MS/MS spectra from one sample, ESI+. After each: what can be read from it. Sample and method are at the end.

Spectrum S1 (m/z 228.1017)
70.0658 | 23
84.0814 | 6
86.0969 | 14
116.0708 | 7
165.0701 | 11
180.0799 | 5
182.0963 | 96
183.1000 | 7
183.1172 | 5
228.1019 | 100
Composition C14H14NO2+; not identified further. (p = 0.99). RT = 3.7 min.
Annotated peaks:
- 228.1019: precursor
- 182.0963: C13H12N+
- 165.0701: C13H9+
- 70.0658: C4H8N+

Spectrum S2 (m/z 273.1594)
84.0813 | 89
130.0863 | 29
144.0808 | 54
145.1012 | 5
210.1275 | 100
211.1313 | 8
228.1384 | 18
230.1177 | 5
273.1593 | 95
Ion C16H21N2O2+, likely [M+H]+ of C16H20N2O2; structure open. Class: Carboxylic acids and derivatives. (p = 0.94). RT = 3.7 min.
Annotated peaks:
- 273.1593: precursor
- 230.1177: C14H16NO2+
- 228.1384: C15H18NO+
- 210.1275: C15H16N+
- 145.1012: C11H13+
- 144.0808: C10H10N+
- 130.0863: C6H12NO2+
- 84.0813: C5H10N+

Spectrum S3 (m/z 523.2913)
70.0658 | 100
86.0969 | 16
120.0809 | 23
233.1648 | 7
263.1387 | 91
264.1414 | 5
Composition C29H39N4O5+; not identified further. (p = 0.99). RT = 3.7 min.
Annotated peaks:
- 263.1387: C14H19N2O3+
- 233.1648: C14H21N2O+
- 120.0809: C8H10N+
- 86.0969: C5H12N+
- 70.0658: C4H8N+

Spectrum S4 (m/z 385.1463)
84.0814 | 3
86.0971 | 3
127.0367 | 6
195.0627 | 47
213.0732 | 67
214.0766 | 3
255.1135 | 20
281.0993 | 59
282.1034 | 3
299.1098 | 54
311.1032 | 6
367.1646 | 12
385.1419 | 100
Not annotated. RT = 3.7 min

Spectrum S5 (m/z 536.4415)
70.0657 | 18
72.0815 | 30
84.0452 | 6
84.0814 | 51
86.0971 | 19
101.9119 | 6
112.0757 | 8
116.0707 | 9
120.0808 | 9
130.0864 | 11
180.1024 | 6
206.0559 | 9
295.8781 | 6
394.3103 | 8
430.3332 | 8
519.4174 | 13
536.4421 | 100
Composition C31H58N3O4+; not identified further. Class: Steroids and steroid derivatives. (p = 0.99). RT = 3.7 min.
Annotated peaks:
- 536.4421: precursor
- 519.4174: C31H55N2O4+
- 180.1024: C10H14NO2+
- 130.0864: C6H12NO2+
- 120.0808: C8H10N+
- 116.0707: C5H10NO2+
- 112.0757: C6H10NO+
- 86.0971: C5H12N+
- 84.0814: C5H10N+
- 84.0452: C4H6NO+
- 72.0815: C4H10N+
- 70.0657: C4H8N+

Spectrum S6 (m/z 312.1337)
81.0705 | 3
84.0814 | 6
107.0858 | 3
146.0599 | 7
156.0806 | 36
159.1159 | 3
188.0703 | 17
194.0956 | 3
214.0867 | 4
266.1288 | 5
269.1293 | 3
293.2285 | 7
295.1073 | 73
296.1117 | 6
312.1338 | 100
Ion C17H18N3O3+, likely [M+H]+ of C17H17N3O3; structure open. (p = 0.79). RT = 3.8 min.
Annotated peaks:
- 312.1338: precursor
- 295.1073: C17H15N2O3+
- 269.1293: C16H17N2O2+
- 266.1288: C16H16N3O+
- 214.0867: C13H12NO2+
- 188.0703: C11H10NO2+
- 156.0806: C11H10N+
- 146.0599: C9H8NO+
- 107.0858: C8H11+
- 84.0814: C5H10N+
- 81.0705: C6H9+

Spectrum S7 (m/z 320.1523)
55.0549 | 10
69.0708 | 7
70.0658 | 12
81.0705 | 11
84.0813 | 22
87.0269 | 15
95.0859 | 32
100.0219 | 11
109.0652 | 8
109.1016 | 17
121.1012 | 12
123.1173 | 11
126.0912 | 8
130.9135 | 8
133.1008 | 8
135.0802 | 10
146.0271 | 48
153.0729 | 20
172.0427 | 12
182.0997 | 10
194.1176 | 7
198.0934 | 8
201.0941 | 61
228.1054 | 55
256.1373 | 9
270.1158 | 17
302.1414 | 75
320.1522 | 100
Ion C14H26NO5S+, likely [M+H]+ of C14H25NO5S; structure open. Class: Carboxylic acids and derivatives. (p = 0.91). RT = 3.7 min.
Annotated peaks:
- 320.1522: precursor
- 302.1414: C14H24NO4S+
- 270.1158: C13H20NO3S+
- 256.1373: C13H22NO2S+
- 228.1054: C11H18NO2S+
- 201.0941: C10H17O2S+
- 194.1176: C11H16NO2+
- 182.0997: C10H16NS+
- 172.0427: C7H10NO2S+
- 153.0729: C9H13S+
- 146.0271: C5H8NO2S+
- 135.0802: C9H11O+
- 133.1008: C10H13+
- 126.0912: C7H12NO+
- 123.1173: C9H15+
- 121.1012: C9H13+
- 109.1016: C8H13+
- 109.0652: C7H9O+
- 100.0219: C4H6NS+
- 95.0859: C7H11+
- 87.0269: C4H7S+
- 84.0813: C5H10N+
- 81.0705: C6H9+
- 70.0658: C4H8N+
- 69.0708: C5H9+
- 55.0549: C4H7+

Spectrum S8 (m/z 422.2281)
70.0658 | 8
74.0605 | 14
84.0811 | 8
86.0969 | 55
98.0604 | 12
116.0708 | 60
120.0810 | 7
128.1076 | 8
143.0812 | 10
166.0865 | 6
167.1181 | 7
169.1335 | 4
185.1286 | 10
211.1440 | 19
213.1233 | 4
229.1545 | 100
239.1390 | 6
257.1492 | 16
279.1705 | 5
Ion C21H32N3O6+, likely [M+H]+ of C21H31N3O6; structure open. Class: Carboxylic acids and derivatives. (p = 0.95). RT = 3.6 min.
Annotated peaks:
- 279.1705: C15H23N2O3+
- 257.1492: C12H21N2O4+
- 239.1390: C12H19N2O3+
- 229.1545: C11H21N2O3+
- 213.1233: C10H17N2O3+
- 211.1440: C11H19N2O2+
- 185.1286: C9H17N2O2+
- 169.1335: C9H17N2O+
- 167.1181: C9H15N2O+
- 166.0865: C9H12NO2+
- 143.0812: C6H11N2O2+
- 128.1076: C7H14NO+
- 120.0810: C8H10N+
- 116.0708: C5H10NO2+
- 98.0604: C5H8NO+
- 86.0969: C5H12N+
- 84.0811: C5H10N+
- 74.0605: C3H8NO+
- 70.0658: C4H8N+

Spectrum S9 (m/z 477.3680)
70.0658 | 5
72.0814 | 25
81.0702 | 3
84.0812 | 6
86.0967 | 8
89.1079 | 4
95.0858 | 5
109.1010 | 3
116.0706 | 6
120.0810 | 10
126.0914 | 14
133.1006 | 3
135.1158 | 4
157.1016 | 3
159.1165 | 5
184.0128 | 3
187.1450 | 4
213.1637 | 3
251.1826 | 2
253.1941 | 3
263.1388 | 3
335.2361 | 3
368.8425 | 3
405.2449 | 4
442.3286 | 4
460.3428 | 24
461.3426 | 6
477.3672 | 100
Composition C28H49N2O4+; not identified further. Class: Steroids and steroid derivatives. (p = 0.90). RT = 3.8 min.
Annotated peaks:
- 477.3672: precursor
- 460.3428: C28H46NO4+
- 263.1388: C14H19N2O3+
- 213.1637: C16H21+
- 187.1450: C9H19N2O2+
- 159.1165: C12H15+
- 157.1016: C12H13+
- 133.1006: C10H13+
- 126.0914: C7H12NO+
- 120.0810: C8H10N+
- 116.0706: C5H10NO2+
- 109.1010: C8H13+
- 95.0858: C7H11+
- 89.1079: C4H13N2+
- 86.0967: C5H12N+
- 84.0812: C5H10N+
- 81.0702: C6H9+
- 72.0814: C4H10N+
- 70.0658: C4H8N+

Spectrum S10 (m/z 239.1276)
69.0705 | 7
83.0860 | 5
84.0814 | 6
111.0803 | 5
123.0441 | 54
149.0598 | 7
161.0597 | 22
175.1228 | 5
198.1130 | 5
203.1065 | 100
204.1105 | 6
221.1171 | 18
Ion C13H19O4+, likely [M+H]+ of C13H18O4; structure open. (p = 0.92). RT = 3.7 min.
Chance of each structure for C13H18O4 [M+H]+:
- 19% 7-(3,5-dihydroxyphenyl)heptanoic acid, O=C(O)CCCCCCc1cc(O)cc(O)c1 (in silico)
- 81% other
Annotated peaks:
- 221.1171: C13H17O3+
- 203.1065: C13H15O2+
- 161.0597: C10H9O2+
- 149.0598: C9H9O2+
- 123.0441: C7H7O2+
- 111.0803: C7H11O+
- 83.0860: C6H11+
- 69.0705: C5H9+

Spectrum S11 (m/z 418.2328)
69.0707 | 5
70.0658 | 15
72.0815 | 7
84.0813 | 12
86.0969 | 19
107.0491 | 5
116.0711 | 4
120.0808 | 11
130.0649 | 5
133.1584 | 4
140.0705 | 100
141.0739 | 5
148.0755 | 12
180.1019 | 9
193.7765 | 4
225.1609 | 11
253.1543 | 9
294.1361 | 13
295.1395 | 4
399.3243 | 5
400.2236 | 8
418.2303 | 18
Ion C22H32N3O5+, likely [M+H]+ of C22H31N3O5; structure open. (p = 0.90). RT = 3.6 min.
Chance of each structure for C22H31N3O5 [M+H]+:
- 10% CCC(C)C(NC(=O)C1CCCN1C(C)=O)C(=O)NC(Cc1ccccc1)C(=O)O (in silico)
- 4% CC(=O)N1CCCC1C(=O)NC(CC(C)C)C(=O)NC(Cc1ccccc1)C(=O)O (in silico)
- 3% CC(=O)N1CCCC1C(=O)NC(Cc1ccccc1)C(=O)NC(CC(C)C)C(=O)O
- 83% other
Annotated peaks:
- 418.2303: precursor
- 400.2236: C22H30N3O4+
- 253.1543: C13H21N2O3+
- 225.1609: C12H21N2O2+
- 180.1019: C10H14NO2+
- 148.0755: C9H10NO+
- 140.0705: C7H10NO2+
- 130.0649: C9H8N+
- 120.0808: C8H10N+
- 116.0711: C5H10NO2+
- 107.0491: C7H7O+
- 86.0969: C5H12N+
- 84.0813: C5H10N+
- 72.0815: C4H10N+
- 70.0658: C4H8N+
- 69.0707: C5H9+

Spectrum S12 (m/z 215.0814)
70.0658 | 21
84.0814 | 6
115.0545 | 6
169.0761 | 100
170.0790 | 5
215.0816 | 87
Ion C12H11N2O2+, likely [M+H]+ of C12H10N2O2; structure open. (p = 0.84). RT = 3.7 min.
Chance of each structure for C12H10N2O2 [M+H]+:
- 48% 4,9-dihydro-3H-pyrido[3,4-b]indole-3-carboxylic acid, O=C(O)C1Cc2c([nH]c3ccccc23)C=N1
- 52% other
Annotated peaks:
- 215.0816: precursor
- 169.0761: C11H9N2+
- 115.0545: C9H7+

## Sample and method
Organism or sample type: Rattus norvegicus
MS platform: Q Exactive
Material: feces
Latitude and longitude as deposited: 42.06 N, 87.67 W
Strain: Sprague Dawley
Treatment: control diet
Method: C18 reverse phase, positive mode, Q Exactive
Extract: methanol-water methanol-water (1:1)
Time: time point 1
Dataset: ONR Primary - Stool and Plasma
Keywords: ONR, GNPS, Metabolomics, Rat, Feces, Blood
